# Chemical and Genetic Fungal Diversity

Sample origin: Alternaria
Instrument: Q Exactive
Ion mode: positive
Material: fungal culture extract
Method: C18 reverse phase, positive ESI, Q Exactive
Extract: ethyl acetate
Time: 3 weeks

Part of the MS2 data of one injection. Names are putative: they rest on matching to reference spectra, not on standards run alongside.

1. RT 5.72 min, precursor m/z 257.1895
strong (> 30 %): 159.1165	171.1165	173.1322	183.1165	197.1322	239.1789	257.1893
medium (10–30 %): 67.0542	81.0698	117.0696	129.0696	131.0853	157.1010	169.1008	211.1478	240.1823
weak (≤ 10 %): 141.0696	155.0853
The ion is C18H25O+. Confidence 1.00.
Annotated peaks: m/z 67.0542 C5H7+; m/z 81.0698 C6H9+; m/z 117.0696 C9H9+; m/z 129.0696 C10H9+; m/z 131.0853 C10H11+; m/z 141.0696 C11H9+; m/z 155.0853 C12H11+; m/z 157.1010 C12H13+; m/z 159.1165 C12H15+ (loss of C6H10O); m/z 169.1008 C13H13+ (loss of C5H12O); m/z 171.1165 C13H15+ (loss of C5H10O); m/z 173.1322 C13H17+ (loss of C5H8O); m/z 183.1165 C14H15+ (loss of C4H10O); m/z 197.1322 C15H17+ (loss of C3H8O); m/z 211.1478 C16H19+ (loss of C2H6O); m/z 239.1789 C18H23+ (loss of H2O); m/z 257.1893 C18H25O+ (precursor)

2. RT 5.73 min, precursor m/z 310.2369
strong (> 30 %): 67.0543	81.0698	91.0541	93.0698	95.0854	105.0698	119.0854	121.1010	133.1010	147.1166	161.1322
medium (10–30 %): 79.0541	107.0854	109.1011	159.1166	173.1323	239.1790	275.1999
The ion is C18H32NO3+. Confidence 1.00.
Annotated peaks: m/z 67.0543 C5H7+; m/z 79.0541 C6H7+; m/z 81.0698 C6H9+; m/z 91.0541 C7H7+; m/z 93.0698 C7H9+; m/z 95.0854 C7H11+; m/z 105.0698 C8H9+; m/z 107.0854 C8H11+; m/z 109.1011 C8H13+; m/z 119.0854 C9H11+; m/z 133.1010 C10H13+; m/z 147.1166 C11H15+; m/z 159.1166 C12H15+; m/z 161.1322 C12H17+; m/z 239.1790 C18H23+ (loss of H9NO3); m/z 275.1999 C18H27O2+ (loss of H2O + NH3)

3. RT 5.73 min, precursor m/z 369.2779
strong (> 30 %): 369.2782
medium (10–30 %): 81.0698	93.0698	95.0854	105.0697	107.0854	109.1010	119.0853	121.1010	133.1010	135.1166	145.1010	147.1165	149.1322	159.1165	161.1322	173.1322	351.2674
The ion is C25H37O2+. Confidence 1.00.
Annotated peaks: m/z 81.0698 C6H9+; m/z 93.0698 C7H9+; m/z 95.0854 C7H11+; m/z 105.0697 C8H9+; m/z 107.0854 C8H11+; m/z 109.1010 C8H13+; m/z 119.0853 C9H11+; m/z 133.1010 C10H13+; m/z 135.1166 C10H15+; m/z 145.1010 C11H13+; m/z 147.1165 C11H15+; m/z 149.1322 C11H17+; m/z 159.1165 C12H15+; m/z 161.1322 C12H17+; m/z 173.1322 C13H17+; m/z 351.2674 C25H35O+ (loss of H2O); m/z 369.2782 C25H37O2+ (precursor)

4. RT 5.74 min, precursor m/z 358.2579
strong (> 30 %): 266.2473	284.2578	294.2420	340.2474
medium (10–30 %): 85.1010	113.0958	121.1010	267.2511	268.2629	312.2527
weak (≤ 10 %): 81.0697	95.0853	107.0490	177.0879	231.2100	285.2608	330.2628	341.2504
Ion C19H36NO5+, likely [M+H]+ of C19H35NO5; structure open. Confidence 0.99.
Annotated peaks: m/z 81.0697 C6H9+; m/z 85.1010 C6H13+; m/z 95.0853 C7H11+; m/z 107.0490 C7H7O+; m/z 113.0958 C7H13O+; m/z 231.2100 C17H27+; m/z 266.2473 C17H32NO+ (loss of C2H4O4); m/z 268.2629 C17H34NO+ (loss of C2H2O4); m/z 284.2578 C17H34NO2+ (loss of C2H2O3); m/z 294.2420 C18H32NO2+ (loss of CH2O2 + H2O); m/z 312.2527 C18H34NO3+ (loss of CH2O2); m/z 330.2628 C18H36NO4+ (loss of CO); m/z 340.2474 C19H34NO4+ (loss of H2O)

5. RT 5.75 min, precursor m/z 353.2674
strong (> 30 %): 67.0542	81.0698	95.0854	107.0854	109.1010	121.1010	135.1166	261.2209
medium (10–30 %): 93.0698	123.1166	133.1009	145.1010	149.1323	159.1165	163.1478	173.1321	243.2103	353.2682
Lipid MG 18:3 (C21H36O4, [M+H]+); chains and positions are not fixed. Confidence 0.93.
Annotated peaks: m/z 67.0542 C5H7+; m/z 81.0698 C6H9+; m/z 93.0698 C7H9+; m/z 95.0854 C7H11+; m/z 107.0854 C8H11+; m/z 109.1010 C8H13+; m/z 123.1166 C9H15+; m/z 133.1009 C10H13+; m/z 135.1166 C10H15+; m/z 145.1010 C11H13+; m/z 149.1323 C11H17+; m/z 159.1165 C12H15+; m/z 163.1478 C12H19+; m/z 173.1321 C13H17+; m/z 243.2103 C18H27+; m/z 261.2209 C18H29O+ (loss of C3H8O3); m/z 353.2682 C21H37O4+ (precursor)

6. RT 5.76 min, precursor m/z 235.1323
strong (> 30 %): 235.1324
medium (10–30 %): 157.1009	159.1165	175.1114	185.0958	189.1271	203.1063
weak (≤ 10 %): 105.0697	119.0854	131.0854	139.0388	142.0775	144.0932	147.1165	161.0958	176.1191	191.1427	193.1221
The ion is C14H19O3+. Class: Pyrans. Confidence 1.00.
Annotated peaks: m/z 105.0697 C8H9+; m/z 119.0854 C9H11+; m/z 131.0854 C10H11+; m/z 139.0388 C7H7O3+ (loss of C7H12); m/z 142.0775 C11H10+•; m/z 144.0932 C11H12+•; m/z 147.1165 C11H15+ (loss of C3H4O3); m/z 157.1009 C12H13+ (loss of C2H6O3); m/z 159.1165 C12H15+ (loss of C2H4O3); m/z 161.0958 C11H13O+ (loss of C3H6O2); m/z 175.1114 C12H15O+ (loss of C2H4O2); m/z 176.1191 C12H16O+•; m/z 185.0958 C13H13O+ (loss of CH6O2); m/z 189.1271 C13H17O+ (loss of CH2O2); m/z 191.1427 C13H19O+ (loss of CO2); m/z 193.1221 C12H17O2+ (loss of C2H2O); m/z 203.1063 C13H15O2+ (loss of CH4O); m/z 235.1324 C14H19O3+ (precursor)

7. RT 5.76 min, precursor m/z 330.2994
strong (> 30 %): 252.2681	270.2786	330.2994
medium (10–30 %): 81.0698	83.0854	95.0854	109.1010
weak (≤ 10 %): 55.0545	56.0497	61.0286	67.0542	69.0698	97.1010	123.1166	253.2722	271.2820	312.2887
The ion is C19H40NO3+. Confidence 1.00.
Annotated peaks: m/z 67.0542 C5H7+; m/z 69.0698 C5H9+; m/z 81.0698 C6H9+; m/z 83.0854 C6H11+; m/z 95.0854 C7H11+; m/z 97.1010 C7H13+; m/z 109.1010 C8H13+; m/z 252.2681 C17H34N+ (loss of C2H6O3); m/z 270.2786 C17H36NO+ (loss of C2H4O2); m/z 330.2994 C19H40NO3+ (precursor)

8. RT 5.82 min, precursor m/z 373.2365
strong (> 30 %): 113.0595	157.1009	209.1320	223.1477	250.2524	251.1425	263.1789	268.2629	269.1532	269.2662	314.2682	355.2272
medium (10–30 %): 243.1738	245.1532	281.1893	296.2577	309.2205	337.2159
The ion is C23H33O4+. Confidence 0.98.
Annotated peaks: m/z 113.0595 C6H9O2+; m/z 157.1009 C12H13+; m/z 209.1320 C16H17+; m/z 223.1477 C17H19+; m/z 243.1738 C17H23O+; m/z 245.1532 C16H21O2+; m/z 263.1789 C20H23+; m/z 269.1532 C18H21O2+; m/z 281.1893 C20H25O+ (loss of C3H8O3); m/z 309.2205 C22H29O+ (loss of CH2O2 + H2O); m/z 337.2159 C23H29O2+ (loss of 2 H2O); m/z 355.2272 C23H31O3+ (loss of H2O)
Structure candidates for C23H32O4 [M+H]+, most likely first: Prorenoate, CC12CCC(=O)C=C1C1CC1C1C2CCC2(C)C1CCC2(O)CCC(=O)O: 0.10; CC1(C)COC2(CCC34OC3(CCC3C4=CCC4(C)C(=O)CCC34)C2)OC1: 0.08; not listed: 0.82

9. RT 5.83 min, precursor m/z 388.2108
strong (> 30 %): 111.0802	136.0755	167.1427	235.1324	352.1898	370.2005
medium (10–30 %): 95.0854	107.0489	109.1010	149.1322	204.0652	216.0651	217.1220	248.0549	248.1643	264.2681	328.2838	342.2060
The ion is C22H30NO5+. Confidence 1.00.
Annotated peaks: m/z 95.0854 C7H11+; m/z 107.0489 C7H7O+; m/z 109.1010 C8H13+; m/z 111.0802 C7H11O+; m/z 136.0755 C8H10NO+; m/z 149.1322 C11H17+; m/z 167.1427 C11H19O+; m/z 204.0652 C11H10NO3+; m/z 216.0651 C12H10NO3+; m/z 217.1220 C14H17O2+; m/z 235.1324 C14H19O3+; m/z 248.0549 C12H10NO5+; m/z 248.1643 C15H22NO2+; m/z 342.2060 C21H28NO3+ (loss of CH2O2); m/z 352.1898 C22H26NO3+ (loss of 2 H2O); m/z 370.2005 C22H28NO4+ (loss of H2O)

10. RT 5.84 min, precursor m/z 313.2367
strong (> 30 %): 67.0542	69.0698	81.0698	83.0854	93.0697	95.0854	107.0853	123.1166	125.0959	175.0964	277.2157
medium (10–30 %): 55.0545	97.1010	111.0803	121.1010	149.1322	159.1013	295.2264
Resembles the [M+H]+ spectrum of FA 18:2;O (m/z 297.2424); the precursor differs by +O. Likely C18H32O4, observed as [M+H]+. Suggests an extra oxygen (hydroxylated or oxidized form). Treat the relationship as a lead only.
Annotated peaks: m/z 55.0545 C4H7+; m/z 67.0542 C5H7+; m/z 69.0698 C5H9+; m/z 81.0698 C6H9+; m/z 83.0854 C6H11+; m/z 93.0697 C7H9+; m/z 95.0854 C7H11+; m/z 97.1010 C7H13+; m/z 107.0853 C8H11+; m/z 111.0803 C7H11O+; m/z 123.1166 C9H15+; m/z 125.0959 C8H13O+; m/z 149.1322 C11H17+; m/z 277.2157 C18H29O2+ (loss of 2 H2O); m/z 295.2264 C18H31O3+ (loss of H2O)

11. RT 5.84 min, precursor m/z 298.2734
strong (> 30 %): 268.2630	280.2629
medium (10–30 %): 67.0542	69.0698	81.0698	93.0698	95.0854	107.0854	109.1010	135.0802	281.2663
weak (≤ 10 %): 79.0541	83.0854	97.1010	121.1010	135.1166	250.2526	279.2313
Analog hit: SPB 17:1;O2 | [M+H]+ | delta +12.0000 | +C. Ion C18H36NO2+, neutral C18H35NO2. The formula is firmer than the structure.
Annotated peaks: m/z 67.0542 C5H7+; m/z 69.0698 C5H9+; m/z 79.0541 C6H7+; m/z 81.0698 C6H9+; m/z 83.0854 C6H11+; m/z 93.0698 C7H9+; m/z 95.0854 C7H11+; m/z 97.1010 C7H13+; m/z 107.0854 C8H11+; m/z 109.1010 C8H13+; m/z 135.1166 C10H15+; m/z 250.2526 C17H32N+ (loss of CH4O2); m/z 268.2630 C17H34NO+ (loss of CH2O); m/z 280.2629 C18H34NO+ (loss of H2O)

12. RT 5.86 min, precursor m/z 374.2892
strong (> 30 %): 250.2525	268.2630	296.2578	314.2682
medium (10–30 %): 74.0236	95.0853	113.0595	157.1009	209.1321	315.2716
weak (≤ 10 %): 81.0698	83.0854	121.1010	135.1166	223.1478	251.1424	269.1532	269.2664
Ion C20H40NO5+, likely [M+H]+ of C20H39NO5; structure open. Class: Carboxylic acids and derivatives. Confidence 0.93.
Annotated peaks: m/z 74.0236 C2H4NO2+; m/z 81.0698 C6H9+; m/z 83.0854 C6H11+; m/z 95.0853 C7H11+; m/z 113.0595 C6H9O2+; m/z 135.1166 C10H15+; m/z 157.1009 C12H13+; m/z 250.2525 C17H32N+; m/z 268.2630 C17H34NO+; m/z 296.2578 C18H34NO2+ (loss of C2H6O3); m/z 314.2682 C18H36NO3+ (loss of C2H4O2)
Structure candidates for C20H39NO5 [M+H]+, most likely first: CCCCCCCCCCCCCC(CC(O)C(N)C(=O)O)OC(C)=O (in silico): 0.12; not listed: 0.88

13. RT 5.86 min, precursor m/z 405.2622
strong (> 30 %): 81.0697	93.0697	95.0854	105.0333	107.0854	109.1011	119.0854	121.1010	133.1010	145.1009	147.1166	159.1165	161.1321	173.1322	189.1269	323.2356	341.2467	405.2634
Ion C24H37O5+, likely [M+H]+ of C24H36O5; structure open. Confidence 0.84.
Annotated peaks: m/z 81.0697 C6H9+; m/z 93.0697 C7H9+; m/z 95.0854 C7H11+; m/z 105.0333 C7H5O+; m/z 107.0854 C8H11+; m/z 109.1011 C8H13+; m/z 119.0854 C9H11+; m/z 133.1010 C10H13+; m/z 145.1009 C11H13+; m/z 147.1166 C11H15+; m/z 159.1165 C12H15+; m/z 161.1321 C12H17+; m/z 173.1322 C13H17+; m/z 189.1269 C13H17O+; m/z 323.2356 C23H31O+ (loss of CH6O4); m/z 341.2467 C23H33O2+ (loss of CH2O2 + H2O); m/z 405.2634 C24H37O5+ (precursor)

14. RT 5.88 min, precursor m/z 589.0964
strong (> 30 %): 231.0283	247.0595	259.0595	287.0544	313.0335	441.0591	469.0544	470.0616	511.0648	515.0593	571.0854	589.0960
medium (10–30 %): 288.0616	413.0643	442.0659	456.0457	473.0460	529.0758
The ion is C30H21O13+. Class: Naphthopyrans. Confidence 0.99.
Annotated peaks: m/z 231.0283 C12H7O5+; m/z 247.0595 C13H11O5+; m/z 259.0595 C14H11O5+; m/z 287.0544 C15H11O6+; m/z 288.0616 C15H12O6+•; m/z 313.0335 C16H9O7+; m/z 413.0643 C24H13O7+; m/z 441.0591 C25H13O8+; m/z 470.0616 C26H14O9+•; m/z 511.0648 C28H15O10+ (loss of C2H6O3); m/z 515.0593 C27H15O11+ (loss of C3H6O2); m/z 529.0758 C28H17O11+ (loss of C2H4O2); m/z 571.0854 C30H19O12+ (loss of H2O); m/z 589.0960 C30H21O13+ (precursor)

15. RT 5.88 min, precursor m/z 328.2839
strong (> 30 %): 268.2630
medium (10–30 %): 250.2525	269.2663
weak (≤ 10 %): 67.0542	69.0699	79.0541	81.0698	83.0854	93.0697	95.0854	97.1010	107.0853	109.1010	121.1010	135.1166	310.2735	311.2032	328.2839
The ion is C19H38NO3+. Confidence 1.00.
Annotated peaks: m/z 67.0542 C5H7+; m/z 69.0699 C5H9+; m/z 81.0698 C6H9+; m/z 83.0854 C6H11+; m/z 93.0697 C7H9+; m/z 95.0854 C7H11+; m/z 107.0853 C8H11+; m/z 109.1010 C8H13+; m/z 135.1166 C10H15+; m/z 250.2525 C17H32N+ (loss of C2H6O3); m/z 268.2630 C17H34NO+ (loss of C2H4O2); m/z 328.2839 C19H38NO3+ (precursor)

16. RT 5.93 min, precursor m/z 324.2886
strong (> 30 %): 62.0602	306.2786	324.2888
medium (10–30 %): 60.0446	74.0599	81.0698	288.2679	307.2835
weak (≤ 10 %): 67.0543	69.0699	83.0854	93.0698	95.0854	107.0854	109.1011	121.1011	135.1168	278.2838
The ion is C20H38NO2+. Confidence 1.00.
Annotated peaks: m/z 60.0446 C2H6NO+; m/z 62.0602 C2H8NO+; m/z 67.0543 C5H7+; m/z 69.0699 C5H9+; m/z 74.0599 C3H8NO+; m/z 81.0698 C6H9+; m/z 83.0854 C6H11+; m/z 93.0698 C7H9+; m/z 95.0854 C7H11+; m/z 107.0854 C8H11+; m/z 109.1011 C8H13+; m/z 135.1168 C10H15+; m/z 278.2838 C19H36N+ (loss of CH2O2); m/z 288.2679 C20H34N+ (loss of 2 H2O); m/z 306.2786 C20H36NO+ (loss of H2O); m/z 324.2888 C20H38NO2+ (precursor)

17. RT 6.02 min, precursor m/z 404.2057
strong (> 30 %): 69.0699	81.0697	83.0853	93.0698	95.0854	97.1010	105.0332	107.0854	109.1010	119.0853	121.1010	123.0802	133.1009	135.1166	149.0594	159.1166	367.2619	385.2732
The ion is C22H30NO6+. Confidence 0.96.
Annotated peaks: m/z 69.0699 C5H9+; m/z 81.0697 C6H9+; m/z 83.0853 C6H11+; m/z 93.0698 C7H9+; m/z 95.0854 C7H11+; m/z 97.1010 C7H13+; m/z 105.0332 C7H5O+; m/z 107.0854 C8H11+; m/z 109.1010 C8H13+; m/z 119.0853 C9H11+; m/z 123.0802 C8H11O+; m/z 133.1009 C10H13+; m/z 135.1166 C10H15+; m/z 149.0594 C9H9O2+; m/z 159.1166 C12H15+

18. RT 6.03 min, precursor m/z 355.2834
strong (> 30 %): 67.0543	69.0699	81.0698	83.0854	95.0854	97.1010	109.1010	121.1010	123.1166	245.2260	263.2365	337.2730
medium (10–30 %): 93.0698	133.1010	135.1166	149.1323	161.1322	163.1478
The ion is C21H39O4+. Confidence 1.00.
Annotated peaks: m/z 67.0543 C5H7+; m/z 69.0699 C5H9+; m/z 81.0698 C6H9+; m/z 83.0854 C6H11+; m/z 93.0698 C7H9+; m/z 95.0854 C7H11+; m/z 97.1010 C7H13+; m/z 109.1010 C8H13+; m/z 123.1166 C9H15+; m/z 133.1010 C10H13+; m/z 135.1166 C10H15+; m/z 149.1323 C11H17+; m/z 161.1322 C12H17+; m/z 163.1478 C12H19+; m/z 245.2260 C18H29+; m/z 263.2365 C18H31O+ (loss of C3H8O3); m/z 337.2730 C21H37O3+ (loss of H2O)

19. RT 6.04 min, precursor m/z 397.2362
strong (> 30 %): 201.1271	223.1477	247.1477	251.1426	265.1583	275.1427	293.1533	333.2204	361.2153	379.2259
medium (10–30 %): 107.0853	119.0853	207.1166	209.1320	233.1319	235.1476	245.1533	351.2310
The ion is C25H33O4+. Confidence 0.99.
Annotated peaks: m/z 107.0853 C8H11+; m/z 119.0853 C9H11+; m/z 201.1271 C14H17O+; m/z 207.1166 C16H15+; m/z 209.1320 C16H17+; m/z 223.1477 C17H19+; m/z 233.1319 C18H17+; m/z 235.1476 C18H19+; m/z 245.1533 C16H21O2+; m/z 247.1477 C19H19+; m/z 251.1426 C18H19O+; m/z 265.1583 C19H21O+; m/z 293.1533 C20H21O2+; m/z 333.2204 C24H29O+ (loss of CH2O2 + H2O); m/z 351.2310 C24H31O2+ (loss of CH2O2); m/z 361.2153 C25H29O2+ (loss of 2 H2O); m/z 379.2259 C25H31O3+ (loss of H2O)

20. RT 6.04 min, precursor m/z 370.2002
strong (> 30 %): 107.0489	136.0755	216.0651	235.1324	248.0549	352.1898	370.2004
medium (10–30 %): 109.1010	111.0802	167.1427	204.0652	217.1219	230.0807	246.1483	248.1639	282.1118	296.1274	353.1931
The ion is C22H28NO4+. Confidence 1.00.
Annotated peaks: m/z 107.0489 C7H7O+; m/z 109.1010 C8H13+; m/z 111.0802 C7H11O+; m/z 136.0755 C8H10NO+; m/z 167.1427 C11H19O+; m/z 204.0652 C11H10NO3+; m/z 216.0651 C12H10NO3+; m/z 217.1219 C14H17O2+; m/z 230.0807 C13H12NO3+; m/z 235.1324 C14H19O3+; m/z 246.1483 C15H20NO2+; m/z 248.1639 C15H22NO2+; m/z 282.1118 C17H16NO3+ (loss of C5H12O); m/z 296.1274 C18H18NO3+ (loss of C4H10O); m/z 352.1898 C22H26NO3+ (loss of H2O); m/z 370.2004 C22H28NO4+ (precursor)

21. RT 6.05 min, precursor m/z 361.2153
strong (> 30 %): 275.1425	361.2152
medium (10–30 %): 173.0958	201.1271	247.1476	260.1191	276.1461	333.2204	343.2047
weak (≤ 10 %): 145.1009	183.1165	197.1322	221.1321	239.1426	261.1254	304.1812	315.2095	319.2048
The ion is C25H29O2+. Confidence 0.96.
Annotated peaks: m/z 145.1009 C11H13+; m/z 173.0958 C12H13O+; m/z 183.1165 C14H15+; m/z 197.1322 C15H17+; m/z 201.1271 C14H17O+; m/z 221.1321 C17H17+; m/z 239.1426 C17H19O+; m/z 247.1476 C19H19+; m/z 260.1191 C19H16O+•; m/z 275.1425 C20H19O+ (loss of C5H10O); m/z 315.2095 C24H27+ (loss of CH2O2); m/z 319.2048 C23H27O+ (loss of C2H2O); m/z 333.2204 C24H29O+ (loss of CO); m/z 343.2047 C25H27O+ (loss of H2O); m/z 361.2152 C25H29O2+ (precursor)

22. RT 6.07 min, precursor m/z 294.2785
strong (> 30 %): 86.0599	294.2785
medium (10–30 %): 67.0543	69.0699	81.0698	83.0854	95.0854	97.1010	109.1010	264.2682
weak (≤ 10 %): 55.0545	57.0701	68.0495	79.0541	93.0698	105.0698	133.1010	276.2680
The ion is C19H36NO+. Confidence 0.99.
Annotated peaks: m/z 55.0545 C4H7+; m/z 57.0701 C4H9+; m/z 67.0543 C5H7+; m/z 68.0495 C4H6N+; m/z 69.0699 C5H9+; m/z 79.0541 C6H7+; m/z 81.0698 C6H9+; m/z 83.0854 C6H11+; m/z 86.0599 C4H8NO+; m/z 93.0698 C7H9+; m/z 95.0854 C7H11+; m/z 97.1010 C7H13+; m/z 105.0698 C8H9+; m/z 109.1010 C8H13+; m/z 133.1010 C10H13+; m/z 264.2682 C18H34N+ (loss of CH2O); m/z 276.2680 C19H34N+ (loss of H2O); m/z 294.2785 C19H36NO+ (precursor)

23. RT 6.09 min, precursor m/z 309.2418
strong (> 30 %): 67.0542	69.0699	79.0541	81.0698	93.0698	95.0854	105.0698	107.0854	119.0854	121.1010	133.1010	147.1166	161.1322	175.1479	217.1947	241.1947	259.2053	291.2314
The ion is C19H33O3+. Confidence 1.00.
Annotated peaks: m/z 67.0542 C5H7+; m/z 69.0699 C5H9+; m/z 79.0541 C6H7+; m/z 81.0698 C6H9+; m/z 93.0698 C7H9+; m/z 95.0854 C7H11+; m/z 105.0698 C8H9+; m/z 107.0854 C8H11+; m/z 119.0854 C9H11+; m/z 133.1010 C10H13+; m/z 147.1166 C11H15+; m/z 161.1322 C12H17+; m/z 175.1479 C13H19+; m/z 217.1947 C16H25+ (loss of C3H8O3); m/z 241.1947 C18H25+ (loss of CH8O3); m/z 259.2053 C18H27O+ (loss of CH6O2); m/z 291.2314 C19H31O2+ (loss of H2O)

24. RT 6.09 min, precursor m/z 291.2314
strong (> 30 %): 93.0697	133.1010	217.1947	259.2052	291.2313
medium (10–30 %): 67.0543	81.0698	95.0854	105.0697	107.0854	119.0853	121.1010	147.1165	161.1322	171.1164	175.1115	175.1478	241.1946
The ion is C19H31O2+. Confidence 1.00.
Annotated peaks: m/z 67.0543 C5H7+; m/z 81.0698 C6H9+; m/z 93.0697 C7H9+; m/z 95.0854 C7H11+; m/z 105.0697 C8H9+; m/z 107.0854 C8H11+; m/z 119.0853 C9H11+; m/z 133.1010 C10H13+; m/z 147.1165 C11H15+; m/z 161.1322 C12H17+; m/z 175.1115 C12H15O+; m/z 175.1478 C13H19+; m/z 217.1947 C16H25+ (loss of C3H6O2); m/z 241.1946 C18H25+ (loss of CH6O2); m/z 259.2052 C18H27O+ (loss of CH4O); m/z 291.2313 C19H31O2+ (precursor)

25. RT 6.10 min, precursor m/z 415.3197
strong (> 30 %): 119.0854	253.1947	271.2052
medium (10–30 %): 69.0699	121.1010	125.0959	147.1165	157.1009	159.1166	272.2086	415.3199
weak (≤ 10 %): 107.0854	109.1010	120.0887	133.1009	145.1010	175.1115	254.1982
Formula C27H42O3, ion [M+H]+. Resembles diosgenin (CC1CCC2(OC1)OC1CC3C4CC=C5CC(O)CCC5(C)C4CCC3(C)C1C2C) but not peak for peak; possibly an isomer.
Annotated peaks: m/z 107.0854 C8H11+; m/z 109.1010 C8H13+; m/z 119.0854 C9H11+; m/z 133.1009 C10H13+; m/z 145.1010 C11H13+; m/z 147.1165 C11H15+; m/z 157.1009 C12H13+; m/z 159.1166 C12H15+; m/z 175.1115 C12H15O+; m/z 253.1947 C19H25+; m/z 271.2052 C19H27O+; m/z 415.3199 C27H43O3+ (precursor)

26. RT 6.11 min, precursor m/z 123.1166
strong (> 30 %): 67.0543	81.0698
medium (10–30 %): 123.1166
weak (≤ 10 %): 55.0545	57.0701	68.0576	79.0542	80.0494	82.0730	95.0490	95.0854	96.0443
The ion is C9H15+. Confidence 1.00.
Annotated peaks: m/z 67.0543 C5H7+ (loss of C4H8); m/z 79.0542 C6H7+ (loss of C3H8); m/z 81.0698 C6H9+ (loss of C3H6); m/z 95.0854 C7H11+ (loss of C2H4); m/z 123.1166 C9H15+ (precursor)

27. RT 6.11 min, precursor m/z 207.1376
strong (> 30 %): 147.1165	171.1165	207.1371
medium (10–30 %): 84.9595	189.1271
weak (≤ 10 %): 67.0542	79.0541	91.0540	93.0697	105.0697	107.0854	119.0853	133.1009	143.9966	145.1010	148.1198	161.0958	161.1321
The ion is C13H19O2+. Confidence 1.00.
Annotated peaks: m/z 79.0541 C6H7+; m/z 91.0540 C7H7+; m/z 93.0697 C7H9+; m/z 105.0697 C8H9+; m/z 119.0853 C9H11+ (loss of C4H8O2); m/z 133.1009 C10H13+ (loss of C3H6O2); m/z 145.1010 C11H13+ (loss of C2H6O2); m/z 147.1165 C11H15+ (loss of C2H4O2); m/z 161.1321 C12H17+ (loss of CH2O2); m/z 171.1165 C13H15+ (loss of 2 H2O); m/z 189.1271 C13H17O+ (loss of H2O); m/z 207.1371 C13H19O2+ (precursor)

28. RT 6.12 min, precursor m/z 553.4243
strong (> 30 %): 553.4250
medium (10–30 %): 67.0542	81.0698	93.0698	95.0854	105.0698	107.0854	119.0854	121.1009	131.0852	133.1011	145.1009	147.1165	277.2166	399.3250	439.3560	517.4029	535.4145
The ion is C36H57O4+. Confidence 0.98.
Annotated peaks: m/z 67.0542 C5H7+; m/z 81.0698 C6H9+; m/z 93.0698 C7H9+; m/z 95.0854 C7H11+; m/z 105.0698 C8H9+; m/z 107.0854 C8H11+; m/z 119.0854 C9H11+; m/z 131.0852 C10H11+; m/z 133.1011 C10H13+; m/z 145.1009 C11H13+; m/z 147.1165 C11H15+; m/z 277.2166 C18H29O2+; m/z 399.3250 C27H43O2+; m/z 439.3560 C30H47O2+; m/z 517.4029 C36H53O2+ (loss of 2 H2O); m/z 535.4145 C36H55O3+ (loss of H2O); m/z 553.4250 C36H57O4+ (precursor)

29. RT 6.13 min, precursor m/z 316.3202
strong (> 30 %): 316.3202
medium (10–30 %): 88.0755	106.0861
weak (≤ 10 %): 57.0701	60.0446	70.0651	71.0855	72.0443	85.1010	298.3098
The ion is C19H42NO2+. Confidence 1.00.
Annotated peaks: m/z 57.0701 C4H9+; m/z 71.0855 C5H11+; m/z 85.1010 C6H13+; m/z 316.3202 C19H42NO2+ (precursor)
